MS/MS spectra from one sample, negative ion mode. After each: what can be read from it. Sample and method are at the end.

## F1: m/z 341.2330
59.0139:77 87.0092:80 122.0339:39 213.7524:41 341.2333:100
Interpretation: Ion formula C19H33O5-; adduct and structure open. Elutes at 2.3 min. Energy setting: 30.
Assigned peaks: m/z 59.0139 C2H3O2-; m/z 87.0092 C3H3O3-; m/z 341.2333 precursor

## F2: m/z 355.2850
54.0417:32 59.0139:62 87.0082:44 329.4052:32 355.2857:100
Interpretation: Ion formula C21H39O4-; adduct and structure open. Elutes at 2.3 min. Energy setting: 30.
Assigned peaks: m/z 59.0139 C2H3O2-; m/z 87.0082 C3H3O3-; m/z 355.2857 precursor

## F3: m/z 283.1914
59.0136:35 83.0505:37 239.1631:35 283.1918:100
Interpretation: Ion formula C16H27O4-; adduct and structure open. Elutes at 2.3 min. Energy setting: 30.
Assigned peaks: m/z 59.0136 C2H3O2-; m/z 83.0505 C5H7O-; m/z 283.1918 precursor

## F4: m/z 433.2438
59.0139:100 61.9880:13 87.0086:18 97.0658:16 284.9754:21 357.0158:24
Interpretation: Ion formula C21H37O9-; adduct and structure open. This ion alone may not settle the call. Elutes at 2.3 min. Energy setting: 30.
Assigned peaks: m/z 59.0139 C2H3O2-; m/z 87.0086 C3H3O3-; m/z 97.0658 C6H9O-

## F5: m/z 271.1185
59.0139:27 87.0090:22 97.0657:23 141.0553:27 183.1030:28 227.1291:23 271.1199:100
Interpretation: Ion formula C13H19O6-; adduct and structure open. Elutes at 2.3 min. Energy setting: 30.
Assigned peaks: m/z 59.0139 C2H3O2-; m/z 87.0090 C3H3O3-; m/z 97.0657 C6H9O-; m/z 141.0553 C7H9O3-; m/z 183.1030 C10H15O3- (loss of C3H4O3); m/z 227.1291 C12H19O4- (loss of CO2); m/z 271.1199 precursor

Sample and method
Organism or sample type: Caenorhabditis elegans
Acquired on: Thermo Orbitrap ID-X Tribrid
Study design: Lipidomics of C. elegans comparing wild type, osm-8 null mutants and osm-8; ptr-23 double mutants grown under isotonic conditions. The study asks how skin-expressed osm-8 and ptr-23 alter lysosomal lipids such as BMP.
Run details: medium: NGM plates with OP50, 51 mM NaCl; genotype: osm-8(dr170) mutant; material: whole worms (day 1 adults); time: day 1 adult; method: negative mode lipidomics, C18
Study: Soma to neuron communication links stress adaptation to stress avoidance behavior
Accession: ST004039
